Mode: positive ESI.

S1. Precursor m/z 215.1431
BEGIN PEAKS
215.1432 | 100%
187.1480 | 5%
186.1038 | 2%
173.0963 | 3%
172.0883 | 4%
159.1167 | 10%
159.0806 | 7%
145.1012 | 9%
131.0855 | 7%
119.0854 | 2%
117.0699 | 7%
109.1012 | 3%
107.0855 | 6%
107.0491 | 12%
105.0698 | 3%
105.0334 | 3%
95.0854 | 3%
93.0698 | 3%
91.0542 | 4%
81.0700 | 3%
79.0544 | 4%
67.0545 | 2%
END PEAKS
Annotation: Ion formula C15H19O+; adduct and structure open. RT 375 s.
Fragment ions: m/z 215.1432 C15H19O+ precursor; m/z 187.1480 C14H19+; m/z 186.1038 C13H14O+•; m/z 173.0963 C12H13O+; m/z 172.0883 C12H12O+•; m/z 159.1167 C12H15+; m/z 159.0806 C11H11O+; m/z 145.1012 C11H13+; m/z 131.0855 C10H11+; m/z 119.0854 C9H11+; m/z 117.0699 C9H9+; m/z 109.1012 C8H13+; m/z 107.0855 C8H11+; m/z 107.0491 C7H7O+; m/z 105.0698 C8H9+; m/z 105.0334 C7H5O+; m/z 95.0854 C7H11+; m/z 93.0698 C7H9+; m/z 91.0542 C7H7+; m/z 81.0700 C6H9+; m/z 79.0544 C6H7+; m/z 67.0545 C5H7+

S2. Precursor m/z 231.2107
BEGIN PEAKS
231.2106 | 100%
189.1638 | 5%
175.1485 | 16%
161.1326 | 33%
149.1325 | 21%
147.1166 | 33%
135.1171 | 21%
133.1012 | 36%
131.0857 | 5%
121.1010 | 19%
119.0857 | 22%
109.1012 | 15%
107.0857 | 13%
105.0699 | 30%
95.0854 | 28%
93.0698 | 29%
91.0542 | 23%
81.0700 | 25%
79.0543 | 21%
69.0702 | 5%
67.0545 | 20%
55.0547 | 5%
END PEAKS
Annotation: Ion formula C17H27+; adduct and structure open. RT 394 s.
Fragment ions: m/z 231.2106 C17H27+ precursor; m/z 189.1638 C14H21+; m/z 175.1485 C13H19+; m/z 161.1326 C12H17+; m/z 149.1325 C11H17+; m/z 147.1166 C11H15+; m/z 135.1171 C10H15+; m/z 133.1012 C10H13+; m/z 131.0857 C10H11+; m/z 121.1010 C9H13+; m/z 119.0857 C9H11+; m/z 109.1012 C8H13+; m/z 107.0857 C8H11+; m/z 105.0699 C8H9+; m/z 95.0854 C7H11+; m/z 93.0698 C7H9+; m/z 91.0542 C7H7+; m/z 81.0700 C6H9+; m/z 79.0543 C6H7+; m/z 69.0702 C5H9+; m/z 67.0545 C5H7+; m/z 55.0547 C4H7+

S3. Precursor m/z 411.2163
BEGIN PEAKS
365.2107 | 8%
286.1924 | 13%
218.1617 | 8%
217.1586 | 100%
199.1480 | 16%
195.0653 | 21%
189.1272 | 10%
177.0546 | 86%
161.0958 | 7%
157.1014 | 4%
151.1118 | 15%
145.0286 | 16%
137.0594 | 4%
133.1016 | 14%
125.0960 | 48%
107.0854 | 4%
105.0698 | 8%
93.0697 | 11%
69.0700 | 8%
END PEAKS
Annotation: Ion formula C25H31O5+; adduct and structure open. RT 366 s.
Fragment ions: m/z 365.2107 C24H29O3+; m/z 286.1924 C19H26O2+•; m/z 217.1586 C15H21O+; m/z 199.1480 C15H19+; m/z 195.0653 C10H11O4+; m/z 189.1272 C13H17O+; m/z 177.0546 C10H9O3+; m/z 161.0958 C11H13O+; m/z 157.1014 C12H13+; m/z 151.1118 C10H15O+; m/z 145.0286 C9H5O2+; m/z 137.0594 C8H9O2+; m/z 133.1016 C10H13+; m/z 125.0960 C8H13O+; m/z 107.0854 C8H11+; m/z 105.0698 C8H9+; m/z 93.0697 C7H9+; m/z 69.0700 C5H9+

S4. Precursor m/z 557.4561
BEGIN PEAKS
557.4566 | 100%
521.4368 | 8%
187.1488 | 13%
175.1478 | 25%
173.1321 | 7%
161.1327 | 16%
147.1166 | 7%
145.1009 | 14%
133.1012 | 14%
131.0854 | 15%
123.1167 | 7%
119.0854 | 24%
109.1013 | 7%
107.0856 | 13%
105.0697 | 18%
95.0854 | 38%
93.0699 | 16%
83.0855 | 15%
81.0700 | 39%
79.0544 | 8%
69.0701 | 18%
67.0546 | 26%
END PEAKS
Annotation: Ion formula C36H61O4+; adduct and structure open. Likely class: Fatty Acyls. RT 382 s.
Fragment ions: m/z 557.4566 C36H61O4+ precursor; m/z 521.4368 C36H57O2+; m/z 187.1488 C14H19+; m/z 175.1478 C13H19+; m/z 173.1321 C13H17+; m/z 161.1327 C12H17+; m/z 147.1166 C11H15+; m/z 145.1009 C11H13+; m/z 133.1012 C10H13+; m/z 131.0854 C10H11+; m/z 123.1167 C9H15+; m/z 119.0854 C9H11+; m/z 109.1013 C8H13+; m/z 107.0856 C8H11+; m/z 105.0697 C8H9+; m/z 95.0854 C7H11+; m/z 93.0699 C7H9+; m/z 83.0855 C6H11+; m/z 81.0700 C6H9+; m/z 79.0544 C6H7+; m/z 69.0701 C5H9+; m/z 67.0546 C5H7+

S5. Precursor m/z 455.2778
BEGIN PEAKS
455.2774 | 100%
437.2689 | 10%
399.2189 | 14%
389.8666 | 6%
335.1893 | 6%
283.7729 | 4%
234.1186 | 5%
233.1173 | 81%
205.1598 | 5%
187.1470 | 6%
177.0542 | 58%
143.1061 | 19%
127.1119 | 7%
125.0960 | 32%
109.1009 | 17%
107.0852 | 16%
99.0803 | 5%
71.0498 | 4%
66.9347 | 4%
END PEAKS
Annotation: Ion formula C28H39O5+; adduct and structure open. RT 382 s.
Fragment ions: m/z 455.2774 C28H39O5+ precursor; m/z 437.2689 C28H37O4+; m/z 233.1173 C14H17O3+; m/z 177.0542 C10H9O3+; m/z 143.1061 C8H15O2+; m/z 127.1119 C8H15O+; m/z 125.0960 C8H13O+; m/z 109.1009 C8H13+; m/z 107.0852 C8H11+; m/z 99.0803 C6H11O+; m/z 71.0498 C4H7O+

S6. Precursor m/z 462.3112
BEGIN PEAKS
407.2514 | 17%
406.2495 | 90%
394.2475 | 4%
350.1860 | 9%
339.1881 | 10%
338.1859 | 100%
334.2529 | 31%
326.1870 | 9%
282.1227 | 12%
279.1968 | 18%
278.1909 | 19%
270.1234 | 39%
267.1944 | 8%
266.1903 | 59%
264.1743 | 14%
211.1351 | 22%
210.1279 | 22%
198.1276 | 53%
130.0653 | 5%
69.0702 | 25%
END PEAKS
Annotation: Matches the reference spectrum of echinulin. Formula C29H39N3O2, ion [M+H]+, structure C=CC(C)(C)c1[nH]c2c(CC=C(C)C)cc(CC=C(C)C)cc2c1CC1NC(=O)C(C)NC1=O. A positional isomer or stereoisomer could give the same spectrum. (Organic acids and derivatives / Carboxylic acids and derivatives). RT 402 s.
Fragment ions: m/z 406.2495 C25H32N3O2+; m/z 394.2475 C24H32N3O2+; m/z 350.1860 C21H24N3O2+; m/z 338.1859 C20H24N3O2+; m/z 334.2529 C24H32N+; m/z 326.1870 C19H24N3O2+; m/z 282.1227 C16H16N3O2+; m/z 278.1909 C20H24N+; m/z 270.1234 C15H16N3O2+; m/z 266.1903 C19H24N+; m/z 264.1743 C19H22N+; m/z 211.1351 C15H17N+•; m/z 210.1279 C15H16N+; m/z 198.1276 C14H16N+; m/z 130.0653 C9H8N+ indolylmethyl (quinolinium)

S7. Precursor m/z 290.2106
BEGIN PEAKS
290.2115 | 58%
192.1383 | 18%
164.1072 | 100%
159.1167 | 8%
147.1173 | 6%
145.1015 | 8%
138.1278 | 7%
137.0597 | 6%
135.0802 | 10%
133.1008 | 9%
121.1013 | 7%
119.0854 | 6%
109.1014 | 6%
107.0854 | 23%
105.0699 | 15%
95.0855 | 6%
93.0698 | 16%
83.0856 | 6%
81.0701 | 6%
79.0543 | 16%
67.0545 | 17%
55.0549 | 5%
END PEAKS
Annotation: Ion formula C18H28NO2+; adduct and structure open. RT 368 s.
Fragment ions: m/z 290.2115 C18H28NO2+ precursor; m/z 192.1383 C12H18NO+; m/z 164.1072 C10H14NO+; m/z 159.1167 C12H15+; m/z 147.1173 C11H15+; m/z 145.1015 C11H13+; m/z 138.1278 C9H16N+; m/z 137.0597 C8H9O2+; m/z 135.0802 C9H11O+; m/z 133.1008 C10H13+; m/z 121.1013 C9H13+; m/z 119.0854 C9H11+; m/z 109.1014 C8H13+; m/z 107.0854 C8H11+; m/z 105.0699 C8H9+; m/z 95.0855 C7H11+; m/z 93.0698 C7H9+; m/z 83.0856 C6H11+; m/z 81.0701 C6H9+; m/z 79.0543 C6H7+; m/z 67.0545 C5H7+; m/z 55.0549 C4H7+

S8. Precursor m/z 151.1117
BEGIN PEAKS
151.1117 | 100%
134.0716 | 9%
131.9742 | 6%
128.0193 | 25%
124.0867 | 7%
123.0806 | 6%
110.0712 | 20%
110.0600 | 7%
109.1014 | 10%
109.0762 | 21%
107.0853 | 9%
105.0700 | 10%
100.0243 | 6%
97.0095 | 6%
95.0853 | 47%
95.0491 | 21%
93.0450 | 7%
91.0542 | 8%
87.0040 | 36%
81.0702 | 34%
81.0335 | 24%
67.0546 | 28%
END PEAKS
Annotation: Ion formula C10H15O+; adduct and structure open. RT 364 s.
Fragment ions: m/z 151.1117 C10H15O+ precursor; m/z 123.0806 C8H11O+; m/z 109.1014 C8H13+; m/z 107.0853 C8H11+; m/z 105.0700 C8H9+; m/z 95.0853 C7H11+; m/z 95.0491 C6H7O+; m/z 91.0542 C7H7+; m/z 81.0702 C6H9+; m/z 81.0335 C5H5O+; m/z 67.0546 C5H7+

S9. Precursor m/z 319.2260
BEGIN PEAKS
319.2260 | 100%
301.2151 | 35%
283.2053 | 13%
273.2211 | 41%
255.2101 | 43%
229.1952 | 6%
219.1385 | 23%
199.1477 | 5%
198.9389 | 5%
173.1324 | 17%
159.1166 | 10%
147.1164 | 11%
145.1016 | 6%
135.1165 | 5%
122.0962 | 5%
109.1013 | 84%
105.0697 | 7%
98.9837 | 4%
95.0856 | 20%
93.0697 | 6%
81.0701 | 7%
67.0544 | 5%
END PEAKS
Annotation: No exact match. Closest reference: 12,15-dihydroxy-7-methyl-8-oxabicyclo[11.3.0]hexadeca-2,10-dien-9-one, CC1CCCC=CC2CC(O)CC2C(O)C=CC(=O)O1 ([M+H-H2O]+ 263.1642), shifted by +56.0626 (+C4H8). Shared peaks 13, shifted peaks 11. That gives C20H31O3+. The formula is firmer than the structure. RT 365 s.
Fragment ions: m/z 319.2260 C20H31O3+ precursor; m/z 301.2151 C20H29O2+; m/z 283.2053 C20H27O+; m/z 273.2211 C19H29O+; m/z 255.2101 C19H27+; m/z 229.1952 C17H25+; m/z 219.1385 C14H19O2+; m/z 199.1477 C15H19+; m/z 173.1324 C13H17+; m/z 159.1166 C12H15+; m/z 147.1164 C11H15+; m/z 145.1016 C11H13+; m/z 135.1165 C10H15+; m/z 109.1013 C8H13+; m/z 105.0697 C8H9+; m/z 95.0856 C7H11+; m/z 93.0697 C7H9+; m/z 81.0701 C6H9+; m/z 67.0544 C5H7+

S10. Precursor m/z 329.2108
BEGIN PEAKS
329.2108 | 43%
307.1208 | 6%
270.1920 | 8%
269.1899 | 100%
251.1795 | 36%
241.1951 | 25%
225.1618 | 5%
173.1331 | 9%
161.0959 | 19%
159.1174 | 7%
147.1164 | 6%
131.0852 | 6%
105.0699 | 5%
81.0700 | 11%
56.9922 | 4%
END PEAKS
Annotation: Ion formula C21H29O3+; adduct and structure open. RT 378 s.
Fragment ions: m/z 329.2108 C21H29O3+ precursor; m/z 269.1899 C19H25O+; m/z 251.1795 C19H23+; m/z 241.1951 C18H25+; m/z 173.1331 C13H17+; m/z 161.0959 C11H13O+; m/z 159.1174 C12H15+; m/z 147.1164 C11H15+; m/z 131.0852 C10H11+; m/z 105.0699 C8H9+; m/z 81.0700 C6H9+

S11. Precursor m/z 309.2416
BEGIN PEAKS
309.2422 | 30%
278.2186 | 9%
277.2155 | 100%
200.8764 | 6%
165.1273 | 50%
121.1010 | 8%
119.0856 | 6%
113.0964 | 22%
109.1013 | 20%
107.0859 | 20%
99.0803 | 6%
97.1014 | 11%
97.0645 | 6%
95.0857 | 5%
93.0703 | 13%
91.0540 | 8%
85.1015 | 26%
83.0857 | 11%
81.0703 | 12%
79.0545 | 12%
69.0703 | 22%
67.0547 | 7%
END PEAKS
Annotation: Ion formula C19H33O3+; adduct and structure open. RT 388 s.
Fragment ions: m/z 309.2422 C19H33O3+ precursor; m/z 277.2155 C18H29O2+; m/z 165.1273 C11H17O+; m/z 121.1010 C9H13+; m/z 119.0856 C9H11+; m/z 113.0964 C7H13O+; m/z 109.1013 C8H13+; m/z 107.0859 C8H11+; m/z 99.0803 C6H11O+; m/z 97.1014 C7H13+; m/z 97.0645 C6H9O+; m/z 95.0857 C7H11+; m/z 93.0703 C7H9+; m/z 91.0540 C7H7+; m/z 85.1015 C6H13+; m/z 83.0857 C6H11+; m/z 81.0703 C6H9+; m/z 79.0545 C6H7+; m/z 69.0703 C5H9+; m/z 67.0547 C5H7+

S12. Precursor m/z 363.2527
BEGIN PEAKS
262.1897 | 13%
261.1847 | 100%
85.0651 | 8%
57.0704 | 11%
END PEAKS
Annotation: Ion formula C22H35O4+; adduct and structure open. RT 370 s.
Fragment ions: m/z 261.1847 C17H25O2+; m/z 85.0651 C5H9O+; m/z 57.0704 C4H9+

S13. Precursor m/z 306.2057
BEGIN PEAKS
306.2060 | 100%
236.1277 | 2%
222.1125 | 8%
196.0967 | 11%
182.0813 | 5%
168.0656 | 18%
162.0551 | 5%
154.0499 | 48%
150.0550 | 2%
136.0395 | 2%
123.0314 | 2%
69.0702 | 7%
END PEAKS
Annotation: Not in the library, but it fragments like 2-hydroxy-6,6a,8,10-tetramethyl-6,7,8,9,10,10a-hexahydroisochromeno[4,3-c]pyridin-1-one (CC1CC(C)C2c3c(ccn(O)c3=O)OC(C)C2(C)C1) offset by +28.0313 = +C2H4. 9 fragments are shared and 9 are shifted. Formula C18H27NO3, [M+H]+. The scaffold is a hypothesis. RT 396 s.
Fragment ions: m/z 306.2060 C18H28NO3+ precursor; m/z 236.1277 C13H18NO3+; m/z 222.1125 C12H16NO3+; m/z 196.0967 C10H14NO3+; m/z 182.0813 C9H12NO3+; m/z 168.0656 C8H10NO3+; m/z 162.0551 C9H8NO2+; m/z 154.0499 C7H8NO3+; m/z 150.0550 C8H8NO2+; m/z 136.0395 C7H6NO2+

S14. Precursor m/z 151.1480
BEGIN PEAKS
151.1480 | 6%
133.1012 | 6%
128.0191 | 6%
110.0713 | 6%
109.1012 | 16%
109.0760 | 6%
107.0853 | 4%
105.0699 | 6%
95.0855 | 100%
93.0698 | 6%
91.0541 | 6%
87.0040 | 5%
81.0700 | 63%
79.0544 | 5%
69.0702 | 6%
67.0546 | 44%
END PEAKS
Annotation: Ion formula C11H19+; adduct and structure open. RT 382 s.
Fragment ions: m/z 151.1480 C11H19+ precursor; m/z 109.1012 C8H13+; m/z 107.0853 C8H11+; m/z 95.0855 C7H11+; m/z 93.0698 C7H9+; m/z 81.0700 C6H9+; m/z 79.0544 C6H7+; m/z 69.0702 C5H9+; m/z 67.0546 C5H7+
Possible structures for C11H20O [M+H-H2O]+ (probability): 4% CC=CC=CC(O)CCCCC (in silico); 4% undeca-1,3-dien-5-ol, C=CC=CC(O)CCCCCC; 92% not listed

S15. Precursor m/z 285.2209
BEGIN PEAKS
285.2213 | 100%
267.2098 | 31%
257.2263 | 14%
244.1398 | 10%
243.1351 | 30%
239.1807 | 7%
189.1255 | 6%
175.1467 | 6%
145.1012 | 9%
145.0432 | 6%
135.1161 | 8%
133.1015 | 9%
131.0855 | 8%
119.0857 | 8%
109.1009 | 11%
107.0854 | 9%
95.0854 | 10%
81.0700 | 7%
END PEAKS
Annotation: Ion formula C20H29O+; adduct and structure open. RT 369 s.
Fragment ions: m/z 285.2213 C20H29O+ precursor; m/z 267.2098 C20H27+; m/z 257.2263 C19H29+; m/z 145.1012 C11H13+; m/z 135.1161 C10H15+; m/z 133.1015 C10H13+; m/z 131.0855 C10H11+; m/z 119.0857 C9H11+; m/z 109.1009 C8H13+; m/z 107.0854 C8H11+; m/z 95.0854 C7H11+; m/z 81.0700 C6H9+

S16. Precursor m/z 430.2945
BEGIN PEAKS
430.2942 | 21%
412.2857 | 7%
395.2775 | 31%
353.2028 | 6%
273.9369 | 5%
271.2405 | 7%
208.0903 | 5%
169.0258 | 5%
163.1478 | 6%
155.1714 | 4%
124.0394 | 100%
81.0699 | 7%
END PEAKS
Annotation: Ion formula C26H40NO4+; adduct and structure open. RT 399 s.
Fragment ions: m/z 430.2942 C26H40NO4+ precursor; m/z 412.2857 C26H38NO3+; m/z 163.1478 C12H19+; m/z 124.0394 C6H6NO2+; m/z 81.0699 C6H9+

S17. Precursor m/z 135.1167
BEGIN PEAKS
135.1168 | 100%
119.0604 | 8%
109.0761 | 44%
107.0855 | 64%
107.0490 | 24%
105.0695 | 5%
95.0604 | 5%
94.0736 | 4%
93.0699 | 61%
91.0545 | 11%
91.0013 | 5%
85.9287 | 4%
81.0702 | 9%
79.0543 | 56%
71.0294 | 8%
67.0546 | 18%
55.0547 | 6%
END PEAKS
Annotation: Ion formula C10H15+; adduct and structure open. RT 393 s.
Fragment ions: m/z 135.1168 C10H15+ precursor; m/z 107.0855 C8H11+; m/z 105.0695 C8H9+; m/z 93.0699 C7H9+; m/z 91.0545 C7H7+; m/z 81.0702 C6H9+; m/z 79.0543 C6H7+; m/z 67.0546 C5H7+; m/z 55.0547 C4H7+

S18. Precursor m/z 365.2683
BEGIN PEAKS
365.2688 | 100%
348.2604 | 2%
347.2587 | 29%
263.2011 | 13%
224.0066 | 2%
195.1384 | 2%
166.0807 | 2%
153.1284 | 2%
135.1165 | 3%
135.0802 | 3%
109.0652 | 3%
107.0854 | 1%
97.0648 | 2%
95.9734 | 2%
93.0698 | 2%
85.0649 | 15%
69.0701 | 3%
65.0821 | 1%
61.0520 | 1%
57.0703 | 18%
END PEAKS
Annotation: Ion formula C22H37O4+; adduct and structure open. RT 388 s.
Fragment ions: m/z 365.2688 C22H37O4+ precursor; m/z 347.2587 C22H35O3+; m/z 263.2011 C17H27O2+; m/z 195.1384 C12H19O2+; m/z 135.1165 C10H15+; m/z 135.0802 C9H11O+; m/z 109.0652 C7H9O+; m/z 107.0854 C8H11+; m/z 97.0648 C6H9O+; m/z 93.0698 C7H9+; m/z 85.0649 C5H9O+; m/z 69.0701 C5H9+; m/z 57.0703 C4H9+

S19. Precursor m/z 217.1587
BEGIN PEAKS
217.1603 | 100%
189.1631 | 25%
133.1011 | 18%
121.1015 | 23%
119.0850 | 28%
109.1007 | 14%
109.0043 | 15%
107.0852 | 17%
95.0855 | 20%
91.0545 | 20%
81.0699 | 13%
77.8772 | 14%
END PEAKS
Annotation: Ion formula C15H21O+; adduct and structure open. RT 397 s.
Fragment ions: m/z 217.1603 C15H21O+ precursor; m/z 189.1631 C14H21+; m/z 133.1011 C10H13+; m/z 121.1015 C9H13+; m/z 119.0850 C9H11+; m/z 109.1007 C8H13+; m/z 107.0852 C8H11+; m/z 95.0855 C7H11+; m/z 91.0545 C7H7+; m/z 81.0699 C6H9+

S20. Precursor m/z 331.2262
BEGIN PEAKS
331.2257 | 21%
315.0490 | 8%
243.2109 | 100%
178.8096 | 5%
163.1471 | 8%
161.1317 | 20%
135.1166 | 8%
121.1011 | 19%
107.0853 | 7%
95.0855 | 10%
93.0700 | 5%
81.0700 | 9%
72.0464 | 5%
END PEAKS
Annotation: Ion formula C21H31O3+; adduct and structure open. RT 390 s.
Fragment ions: m/z 331.2257 C21H31O3+ precursor; m/z 243.2109 C18H27+; m/z 163.1471 C12H19+; m/z 161.1317 C12H17+; m/z 135.1166 C10H15+; m/z 121.1011 C9H13+; m/z 107.0853 C8H11+; m/z 95.0855 C7H11+; m/z 93.0700 C7H9+; m/z 81.0700 C6H9+

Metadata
Source given for the study: C57BL/6N
Acquired on: Q Exactive
Preparation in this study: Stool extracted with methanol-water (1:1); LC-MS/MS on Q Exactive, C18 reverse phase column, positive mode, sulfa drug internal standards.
Latitude and longitude as deposited: 42.06 N, 87.67 W
Time: pre sleep deprivation
Extract: methanol-water (1:1)
Material: rodent bedding
Method: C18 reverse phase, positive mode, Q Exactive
Data set: ONR Primary - Stool
Repository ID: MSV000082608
